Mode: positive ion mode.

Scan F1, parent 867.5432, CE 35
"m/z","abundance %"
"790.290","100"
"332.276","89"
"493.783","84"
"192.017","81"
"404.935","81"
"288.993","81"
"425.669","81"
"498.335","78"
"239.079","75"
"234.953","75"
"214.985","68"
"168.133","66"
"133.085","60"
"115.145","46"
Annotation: No confident match or formula. tR 12.4 min.

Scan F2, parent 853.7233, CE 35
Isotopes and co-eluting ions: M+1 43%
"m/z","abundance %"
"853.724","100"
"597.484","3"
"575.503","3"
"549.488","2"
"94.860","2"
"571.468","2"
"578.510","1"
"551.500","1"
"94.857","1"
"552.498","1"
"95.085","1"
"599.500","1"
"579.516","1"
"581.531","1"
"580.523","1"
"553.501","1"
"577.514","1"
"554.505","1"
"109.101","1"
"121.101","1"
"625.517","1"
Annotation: C53H98NaO6+; most likely C53H98O6 as [M+Na]+. No structure assigned. Likely class: Glycerolipids. (p = 0.97). tR 12.5 min.
Peak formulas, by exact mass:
m/z 853.724 C53H98NaO6+ (precursor)
m/z 597.484 C37H66NaO4+
m/z 577.514 C35H70NaO4+
m/z 575.503 C37H67O4+
m/z 571.468 C35H64NaO4+
m/z 554.505 C38H66O2+•
m/z 549.488 C35H65O4+
m/z 121.101 C9H13+
m/z 109.101 C8H13+
m/z 95.085 C7H11+

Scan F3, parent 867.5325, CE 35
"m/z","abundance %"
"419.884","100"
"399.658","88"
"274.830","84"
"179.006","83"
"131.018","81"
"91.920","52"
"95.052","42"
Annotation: Unknown. tR 12.5 min.

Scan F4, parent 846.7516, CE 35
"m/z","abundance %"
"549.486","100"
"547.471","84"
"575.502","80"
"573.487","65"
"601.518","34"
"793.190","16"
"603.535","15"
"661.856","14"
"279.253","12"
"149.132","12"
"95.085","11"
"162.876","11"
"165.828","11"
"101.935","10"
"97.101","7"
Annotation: Level 3: TG 50:3 | C53H96O6 | [M+NH4]+. tR 12.5 min.
Peak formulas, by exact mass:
m/z 601.518 C39H69O4+
m/z 575.502 C37H67O4+
m/z 573.487 C37H65O4+
m/z 549.486 C35H65O4+
m/z 547.471 C35H63O4+
m/z 149.132 C11H17+
m/z 97.101 C7H13+
m/z 95.085 C7H11+

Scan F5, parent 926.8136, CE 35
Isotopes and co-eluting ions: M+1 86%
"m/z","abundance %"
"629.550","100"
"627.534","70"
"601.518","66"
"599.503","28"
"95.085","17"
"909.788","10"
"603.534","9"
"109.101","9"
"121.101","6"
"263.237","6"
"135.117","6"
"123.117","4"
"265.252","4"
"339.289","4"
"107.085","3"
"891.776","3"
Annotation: triacylglycerol; TG 56:5; C59H104O6; [M+NH4]+. tR 12.5 min.
Peak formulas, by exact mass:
m/z 909.788 C59H105O6+ (NH3 lost)
m/z 629.550 C41H73O4+
m/z 627.534 C41H71O4+
m/z 603.534 C39H71O4+
m/z 601.518 C39H69O4+
m/z 599.503 C39H67O4+
m/z 263.237 C18H31O+
m/z 135.117 C10H15+
m/z 123.117 C9H15+
m/z 121.101 C9H13+
m/z 109.101 C8H13+
m/z 95.085 C7H11+

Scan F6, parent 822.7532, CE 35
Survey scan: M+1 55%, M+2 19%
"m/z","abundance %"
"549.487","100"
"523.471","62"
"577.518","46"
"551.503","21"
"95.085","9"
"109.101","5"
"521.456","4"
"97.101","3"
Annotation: triacylglycerol; TG 48:1; C51H96O6; [M+NH4]+. tR 12.5 min.
Peak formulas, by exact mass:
m/z 577.518 C37H69O4+
m/z 551.503 C35H67O4+
m/z 549.487 C35H65O4+
m/z 523.471 C33H63O4+
m/z 521.456 C33H61O4+
m/z 109.101 C8H13+
m/z 95.085 C7H11+

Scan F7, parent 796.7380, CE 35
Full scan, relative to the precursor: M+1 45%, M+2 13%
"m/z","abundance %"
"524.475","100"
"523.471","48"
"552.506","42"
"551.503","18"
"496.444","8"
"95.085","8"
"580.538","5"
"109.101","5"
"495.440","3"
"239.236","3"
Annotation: triacylglycerol; TG 46:0; C49H94O6; [M+NH4]+. tR 12.5 min.
Peak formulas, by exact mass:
m/z 551.503 C35H67O4+
m/z 523.471 C33H63O4+
m/z 109.101 C8H13+
m/z 95.085 C7H11+

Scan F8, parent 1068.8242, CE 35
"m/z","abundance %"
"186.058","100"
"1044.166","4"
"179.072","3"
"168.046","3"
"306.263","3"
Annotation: Not annotated. tR 12.5 min.

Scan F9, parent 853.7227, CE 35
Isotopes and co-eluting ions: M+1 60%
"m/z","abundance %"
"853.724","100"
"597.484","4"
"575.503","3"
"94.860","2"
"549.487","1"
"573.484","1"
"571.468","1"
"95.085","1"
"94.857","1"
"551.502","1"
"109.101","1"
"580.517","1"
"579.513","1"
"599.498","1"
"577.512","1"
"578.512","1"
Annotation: C53H98NaO6+; most likely C53H98O6 as [M+Na]+. No structure assigned. Likely class: Glycerolipids. (p = 0.91). tR 12.5 min.
Peak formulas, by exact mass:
m/z 853.724 C53H98NaO6+ (precursor)
m/z 599.498 C37H68NaO4+
m/z 597.484 C37H66NaO4+
m/z 580.517 C38H69NaO2+•
m/z 575.503 C37H67O4+
m/z 571.468 C35H64NaO4+
m/z 551.502 C35H67O4+
m/z 549.487 C35H65O4+
m/z 109.101 C8H13+
m/z 95.085 C7H11+

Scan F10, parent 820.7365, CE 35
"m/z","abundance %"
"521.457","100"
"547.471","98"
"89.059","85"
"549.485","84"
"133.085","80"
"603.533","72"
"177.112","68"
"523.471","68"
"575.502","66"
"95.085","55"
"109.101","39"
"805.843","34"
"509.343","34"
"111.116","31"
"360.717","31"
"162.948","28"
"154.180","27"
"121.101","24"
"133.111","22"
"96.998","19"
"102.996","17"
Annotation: [M+NH4]+ of TG 48:2, C51H94O6 (rule-based lipid annotation). tR 12.5 min.
Peak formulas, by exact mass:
m/z 603.533 C39H71O4+
m/z 575.502 C37H67O4+
m/z 549.485 C35H65O4+
m/z 547.471 C35H63O4+
m/z 523.471 C33H63O4+
m/z 121.101 C9H13+
m/z 111.116 C8H15+
m/z 109.101 C8H13+
m/z 95.085 C7H11+

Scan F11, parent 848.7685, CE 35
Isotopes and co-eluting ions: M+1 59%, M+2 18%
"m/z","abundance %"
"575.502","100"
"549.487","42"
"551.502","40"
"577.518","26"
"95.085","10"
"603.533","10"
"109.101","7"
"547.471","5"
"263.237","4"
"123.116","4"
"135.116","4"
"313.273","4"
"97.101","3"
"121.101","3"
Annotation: [M+NH4]+ of TG 50:2, C53H98O6 (rule-based lipid annotation). Only the total of carbons and double bonds is known. tR 12.5 min.
Peak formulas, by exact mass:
m/z 603.533 C39H71O4+
m/z 577.518 C37H69O4+
m/z 575.502 C37H67O4+
m/z 551.502 C35H67O4+
m/z 549.487 C35H65O4+
m/z 547.471 C35H63O4+
m/z 263.237 C18H31O+
m/z 123.116 C9H15+
m/z 109.101 C8H13+
m/z 95.085 C7H11+

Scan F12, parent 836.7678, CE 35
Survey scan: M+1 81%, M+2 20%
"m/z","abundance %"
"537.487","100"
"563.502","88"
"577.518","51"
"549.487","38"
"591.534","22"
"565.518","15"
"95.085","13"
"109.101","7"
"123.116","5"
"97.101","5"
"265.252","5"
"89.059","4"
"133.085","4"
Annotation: [M+NH4]+ of TG 49:1, C52H98O6 (rule-based lipid annotation). tR 12.5 min.
Peak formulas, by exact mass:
m/z 591.534 C38H71O4+
m/z 577.518 C37H69O4+
m/z 565.518 C36H69O4+
m/z 563.502 C36H67O4+
m/z 549.487 C35H65O4+
m/z 537.487 C34H65O4+
m/z 265.252 C18H33O+
m/z 123.116 C9H15+
m/z 109.101 C8H13+
m/z 97.101 C7H13+
m/z 95.085 C7H11+

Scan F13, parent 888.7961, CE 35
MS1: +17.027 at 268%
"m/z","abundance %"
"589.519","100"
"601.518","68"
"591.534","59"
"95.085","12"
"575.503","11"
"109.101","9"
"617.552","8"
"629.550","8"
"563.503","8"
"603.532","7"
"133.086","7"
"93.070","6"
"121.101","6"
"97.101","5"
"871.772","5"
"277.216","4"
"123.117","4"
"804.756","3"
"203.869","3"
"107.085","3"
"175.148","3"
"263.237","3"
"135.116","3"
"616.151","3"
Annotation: triacylglycerol; TG 53:3; C56H102O6; [M+NH4]+. Only the total of carbons and double bonds is known. tR 12.5 min.
Peak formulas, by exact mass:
m/z 871.772 C56H103O6+ (NH3 lost)
m/z 629.550 C41H73O4+
m/z 603.532 C39H71O4+
m/z 601.518 C39H69O4+
m/z 591.534 C38H71O4+
m/z 589.519 C38H69O4+
m/z 575.503 C37H67O4+
m/z 563.503 C36H67O4+
m/z 277.216 C18H29O2+
m/z 121.101 C9H13+
m/z 109.101 C8H13+
m/z 97.101 C7H13+
m/z 95.085 C7H11+
m/z 93.070 C7H9+

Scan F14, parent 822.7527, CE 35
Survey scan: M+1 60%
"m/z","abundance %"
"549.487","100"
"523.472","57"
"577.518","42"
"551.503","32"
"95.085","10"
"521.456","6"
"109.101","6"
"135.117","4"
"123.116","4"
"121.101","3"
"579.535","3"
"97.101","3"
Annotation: Level 3: TG 48:1 | C51H96O6 | [M+NH4]+. Sum composition; the individual chains are not resolved. tR 12.5 min.
Peak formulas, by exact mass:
m/z 577.518 C37H69O4+
m/z 551.503 C35H67O4+
m/z 549.487 C35H65O4+
m/z 523.472 C33H63O4+
m/z 521.456 C33H61O4+
m/z 109.101 C8H13+
m/z 95.085 C7H11+

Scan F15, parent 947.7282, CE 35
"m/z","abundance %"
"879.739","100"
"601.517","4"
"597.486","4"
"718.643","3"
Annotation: Not annotated. tR 12.5 min.

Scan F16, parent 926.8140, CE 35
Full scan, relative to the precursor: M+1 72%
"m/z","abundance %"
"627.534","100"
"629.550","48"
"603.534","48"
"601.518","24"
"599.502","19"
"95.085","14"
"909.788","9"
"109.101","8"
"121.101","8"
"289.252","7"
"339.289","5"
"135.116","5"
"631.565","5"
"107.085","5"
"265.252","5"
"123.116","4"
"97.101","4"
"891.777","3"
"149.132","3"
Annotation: Lipid: TG 56:5 (C59H104O6, [M+NH4]+). tR 12.5 min.
Peak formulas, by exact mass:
m/z 909.788 C59H105O6+ (NH3 lost)
m/z 631.565 C41H75O4+
m/z 629.550 C41H73O4+
m/z 627.534 C41H71O4+
m/z 603.534 C39H71O4+
m/z 601.518 C39H69O4+
m/z 599.502 C39H67O4+
m/z 339.289 C21H39O3+
m/z 289.252 C20H33O+
m/z 265.252 C18H33O+
m/z 135.116 C10H15+
m/z 121.101 C9H13+
m/z 109.101 C8H13+
m/z 107.085 C8H11+
m/z 95.085 C7H11+

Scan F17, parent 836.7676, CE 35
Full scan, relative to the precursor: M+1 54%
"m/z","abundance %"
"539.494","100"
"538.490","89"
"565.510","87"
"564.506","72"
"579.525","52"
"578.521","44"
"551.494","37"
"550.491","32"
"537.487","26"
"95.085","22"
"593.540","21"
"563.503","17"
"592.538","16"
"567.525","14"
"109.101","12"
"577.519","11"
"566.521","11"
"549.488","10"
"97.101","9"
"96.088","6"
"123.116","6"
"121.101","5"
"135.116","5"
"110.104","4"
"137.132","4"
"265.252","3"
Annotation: [M+NH4]+ of TG 49:1, C52H98O6 (rule-based lipid annotation). Only the total of carbons and double bonds is known. tR 12.5 min.
Peak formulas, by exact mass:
m/z 577.519 C37H69O4+
m/z 563.503 C36H67O4+
m/z 549.488 C35H65O4+
m/z 537.487 C34H65O4+
m/z 135.116 C10H15+
m/z 123.116 C9H15+
m/z 121.101 C9H13+
m/z 109.101 C8H13+
m/z 97.101 C7H13+
m/z 95.085 C7H11+

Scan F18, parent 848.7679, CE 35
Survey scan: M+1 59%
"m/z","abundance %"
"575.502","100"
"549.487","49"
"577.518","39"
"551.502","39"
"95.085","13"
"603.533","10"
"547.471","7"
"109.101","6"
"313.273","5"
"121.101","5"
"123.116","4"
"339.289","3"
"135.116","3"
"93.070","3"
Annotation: Lipid: TG 50:2 (C53H98O6, [M+NH4]+). tR 12.6 min.
Peak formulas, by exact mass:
m/z 603.533 C39H71O4+
m/z 577.518 C37H69O4+
m/z 575.502 C37H67O4+
m/z 551.502 C35H67O4+
m/z 549.487 C35H65O4+
m/z 547.471 C35H63O4+
m/z 313.273 C19H37O3+
m/z 123.116 C9H15+
m/z 121.101 C9H13+
m/z 109.101 C8H13+
m/z 95.085 C7H11+

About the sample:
MS platform: Obitrap ID-X Tribrid
Study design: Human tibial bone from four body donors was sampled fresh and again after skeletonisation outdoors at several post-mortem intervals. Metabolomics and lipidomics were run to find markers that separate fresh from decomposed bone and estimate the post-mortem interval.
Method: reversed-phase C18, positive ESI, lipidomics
Run type: pooled QC
Run details: material: Bone
Project: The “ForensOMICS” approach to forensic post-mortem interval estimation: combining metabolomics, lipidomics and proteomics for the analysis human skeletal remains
